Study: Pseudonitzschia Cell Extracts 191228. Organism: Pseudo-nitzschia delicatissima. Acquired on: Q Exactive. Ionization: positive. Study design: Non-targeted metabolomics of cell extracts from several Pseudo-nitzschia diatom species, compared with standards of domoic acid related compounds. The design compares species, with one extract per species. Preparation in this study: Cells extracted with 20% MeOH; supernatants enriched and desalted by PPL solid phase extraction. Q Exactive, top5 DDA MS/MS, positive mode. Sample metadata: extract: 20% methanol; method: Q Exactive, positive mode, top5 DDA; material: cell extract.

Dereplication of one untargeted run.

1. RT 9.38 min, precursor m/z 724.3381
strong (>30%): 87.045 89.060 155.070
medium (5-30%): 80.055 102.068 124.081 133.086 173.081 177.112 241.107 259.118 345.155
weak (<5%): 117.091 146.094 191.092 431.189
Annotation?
Ion C32H54NO17+, likely [M+NH4]+ of C32H50O17; structure open. Class: Carboxylic acids and derivatives.
Fragment ions: m/z 345.155 C16H25O8+ | m/z 259.118 C12H19O6+ | m/z 241.107 C12H17O5+ | m/z 191.092 C8H15O5+ | m/z 177.112 C8H17O4+ | m/z 173.081 C8H13O4+ | m/z 155.070 C8H11O3+ | m/z 133.086 C6H13O3+ | m/z 117.091 C6H13O2+ | m/z 89.060 C4H9O2+ | m/z 87.045 C4H7O2+
Structure candidates for C32H50O17 [M+NH4]+, most likely first: 0.18 CC(O)CC(=O)OC(C)CC(=O)OC(C)CC(=O)OC(C)CC(=O)OC(C)CC(=O)OC(C)CC(=O)OC(C)CC(=O)OC(C)CC(=O)O (in silico) | 0.82 other

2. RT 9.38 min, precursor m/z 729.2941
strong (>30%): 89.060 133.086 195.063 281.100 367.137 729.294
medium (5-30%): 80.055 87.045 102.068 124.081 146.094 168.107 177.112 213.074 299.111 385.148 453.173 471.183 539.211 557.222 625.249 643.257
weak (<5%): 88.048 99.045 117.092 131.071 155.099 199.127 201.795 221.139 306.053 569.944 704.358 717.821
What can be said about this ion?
Ion C32H50NaO17+, likely [M+Na]+ of C32H50O17; structure open. Class: Carboxylic acids and derivatives.
Fragment ions: m/z 729.294 precursor | m/z 557.222 C24H38NaO13+ | m/z 539.211 C24H36NaO12+ | m/z 453.173 C20H30NaO10+ | m/z 385.148 C16H26NaO9+ | m/z 367.137 C16H24NaO8+ | m/z 299.111 C12H20NaO7+ | m/z 281.100 C12H18NaO6+ | m/z 221.139 C10H21O5+ | m/z 213.074 C8H14NaO5+ | m/z 195.063 C8H12NaO4+ | m/z 177.112 C8H17O4+ | m/z 133.086 C6H13O3+ | m/z 131.071 C6H11O3+ | m/z 117.092 C6H13O2+ | m/z 99.045 C5H7O2+ | m/z 89.060 C4H9O2+ | m/z 87.045 C4H7O2+
Structure candidates for C32H50O17 [M+Na]+, most likely first: 0.19 CC(O)CC(=O)OC(C)CC(=O)OC(C)CC(=O)OC(C)CC(=O)OC(C)CC(=O)OC(C)CC(=O)OC(C)CC(=O)OC(C)CC(=O)O (in silico) | 0.81 other

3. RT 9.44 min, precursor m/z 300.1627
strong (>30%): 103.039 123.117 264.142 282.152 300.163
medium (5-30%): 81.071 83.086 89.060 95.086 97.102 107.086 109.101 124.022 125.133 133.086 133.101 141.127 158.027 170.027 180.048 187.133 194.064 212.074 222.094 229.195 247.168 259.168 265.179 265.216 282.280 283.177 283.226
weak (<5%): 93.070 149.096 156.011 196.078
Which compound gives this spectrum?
Ion C15H26NO3S+, likely [M+H]+ of C15H25NO3S; structure open.
Fragment ions: m/z 300.163 precursor | m/z 282.152 C15H24NO2S+ (H2O lost) | m/z 264.142 C15H22NOS+ (2 H2O lost) | m/z 212.074 C10H14NO2S+ (C5H12O lost) | m/z 187.133 C10H19O3+ | m/z 170.027 C7H8NO2S+ | m/z 158.027 C6H8NO2S+ | m/z 156.011 C6H6NO2S+ | m/z 149.096 C10H13O+ | m/z 141.127 C9H17O+ | m/z 133.101 C10H13+ | m/z 125.133 C9H17+ | m/z 124.022 C6H6NS+ | m/z 123.117 C9H15+ | m/z 109.101 C8H13+ | m/z 107.086 C8H11+ | m/z 103.039 C4H7O3+ | m/z 97.102 C7H13+ | m/z 95.086 C7H11+ | m/z 93.070 C7H9+ | m/z 83.086 C6H11+ | m/z 81.071 C6H9+

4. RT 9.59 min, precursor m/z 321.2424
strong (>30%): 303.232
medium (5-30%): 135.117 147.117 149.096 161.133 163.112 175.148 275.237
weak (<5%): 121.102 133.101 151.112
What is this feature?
Ion C20H33O3+, likely [M+H]+ of C20H32O3; structure open.
Fragment ions: m/z 303.232 C20H31O2+ (H2O lost) | m/z 275.237 C19H31O+ (CH2O2 lost) | m/z 175.148 C13H19+ | m/z 163.112 C11H15O+ | m/z 161.133 C12H17+ | m/z 151.112 C10H15O+ | m/z 149.096 C10H13O+ | m/z 147.117 C11H15+ | m/z 135.117 C10H15+ | m/z 133.101 C10H13+ | m/z 121.102 C9H13+
Structure candidates for C20H32O3 [M+H]+, most likely first: 0.35 12,15-Epoxy-13,14-dimethyloctadeca-12,14,16-trienoic acid, CC=Cc1oc(CCCCCCCCCCC(=O)O)c(C)c1C | 0.06 6-Oxocativic acid, CC1=CC(=O)C2C(C)(C)CCCC2(C)C1CCC(C)CC(=O)O | 0.59 other

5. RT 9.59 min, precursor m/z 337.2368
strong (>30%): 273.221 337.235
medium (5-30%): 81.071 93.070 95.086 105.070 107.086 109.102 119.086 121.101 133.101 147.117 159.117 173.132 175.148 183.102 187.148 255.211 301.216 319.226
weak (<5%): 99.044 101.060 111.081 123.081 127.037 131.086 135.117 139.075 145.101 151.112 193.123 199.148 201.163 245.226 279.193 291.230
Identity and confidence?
No confident match or formula.

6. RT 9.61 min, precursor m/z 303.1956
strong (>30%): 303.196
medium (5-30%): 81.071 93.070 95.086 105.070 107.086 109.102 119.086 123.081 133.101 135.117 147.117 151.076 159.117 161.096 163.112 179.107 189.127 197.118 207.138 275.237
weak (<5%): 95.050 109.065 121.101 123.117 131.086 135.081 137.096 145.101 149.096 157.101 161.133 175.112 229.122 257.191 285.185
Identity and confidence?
The ion is C19H27O3+.
Fragment ions: m/z 303.196 precursor | m/z 285.185 C19H25O2+ (H2O lost) | m/z 257.191 C18H25O+ (CH2O2 lost) | m/z 229.122 C15H17O2+ (C4H10O lost) | m/z 207.138 C13H19O2+ (C6H8O lost) | m/z 197.118 C11H17O3+ | m/z 189.127 C13H17O+ | m/z 179.107 C11H15O2+ | m/z 175.112 C12H15O+ | m/z 163.112 C11H15O+ | m/z 161.133 C12H17+ | m/z 161.096 C11H13O+ | m/z 159.117 C12H15+ | m/z 157.101 C12H13+ | m/z 151.076 C9H11O2+ | m/z 149.096 C10H13O+ | m/z 147.117 C11H15+ | m/z 145.101 C11H13+ | m/z 137.096 C9H13O+ | m/z 135.117 C10H15+ | m/z 135.081 C9H11O+ | m/z 133.101 C10H13+ | m/z 131.086 C10H11+ | m/z 123.117 C9H15+ | m/z 123.081 C8H11O+ | m/z 121.101 C9H13+ | m/z 119.086 C9H11+ | m/z 109.102 C8H13+ | m/z 109.065 C7H9O+ | m/z 107.086 C8H11+ | m/z 105.070 C8H9+ | m/z 95.086 C7H11+ | m/z 95.050 C6H7O+ | m/z 93.070 C7H9+ | m/z 81.071 C6H9+

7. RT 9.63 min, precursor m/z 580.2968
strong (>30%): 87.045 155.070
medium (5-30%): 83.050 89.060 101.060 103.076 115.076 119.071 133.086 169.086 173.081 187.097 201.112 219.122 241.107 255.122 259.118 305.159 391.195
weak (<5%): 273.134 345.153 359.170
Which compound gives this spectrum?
Ion C26H46NO13+, likely [M+NH4]+ of C26H42O13; structure open. Class: Carboxylic acids and derivatives.
Fragment ions: m/z 305.159 C14H25O7+ | m/z 273.134 C13H21O6+ | m/z 259.118 C12H19O6+ | m/z 241.107 C12H17O5+ | m/z 219.122 C10H19O5+ | m/z 201.112 C10H17O4+ | m/z 187.097 C9H15O4+ | m/z 173.081 C8H13O4+ | m/z 169.086 C9H13O3+ | m/z 155.070 C8H11O3+ | m/z 133.086 C6H13O3+ | m/z 119.071 C5H11O3+ | m/z 115.076 C6H11O2+ | m/z 103.076 C5H11O2+ | m/z 101.060 C5H9O2+ | m/z 89.060 C4H9O2+ | m/z 87.045 C4H7O2+ | m/z 83.050 C5H7O+
Structure candidates for C26H42O13 [M+NH4]+, most likely first: 0.20 CCOC(=O)CC(C)OC(=O)CC(C)OC(=O)CC(C)OC(=O)CC(C)OC(=O)CC(C)OC(=O)CC(C)O (in silico) | 0.80 other

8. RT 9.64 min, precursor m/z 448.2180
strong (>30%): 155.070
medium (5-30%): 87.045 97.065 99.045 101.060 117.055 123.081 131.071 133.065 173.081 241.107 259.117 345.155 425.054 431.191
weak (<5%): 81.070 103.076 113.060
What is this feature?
Ion C20H34NO10+, likely [M+NH4]+ of C20H30O10; structure open.
Fragment ions: m/z 431.191 C20H31O10+ (NH3 lost) | m/z 345.155 C16H25O8+ | m/z 259.117 C12H19O6+ | m/z 241.107 C12H17O5+ | m/z 173.081 C8H13O4+ | m/z 155.070 C8H11O3+ | m/z 133.065 C9H9O+ | m/z 131.071 C6H11O3+ | m/z 123.081 C8H11O+ | m/z 117.055 C5H9O3+ | m/z 113.060 C6H9O2+ | m/z 103.076 C5H11O2+ | m/z 101.060 C5H9O2+ | m/z 99.045 C5H7O2+ | m/z 97.065 C6H9O+ | m/z 87.045 C4H7O2+ | m/z 81.070 C6H9+
Structure candidates for C20H30O10 [M+NH4]+, most likely first: 0.47 CC1CC(=O)OC(C)CC(=O)OC(C)CC(=O)OC(C)CC(=O)OC(C)CC(=O)O1 | 0.53 other
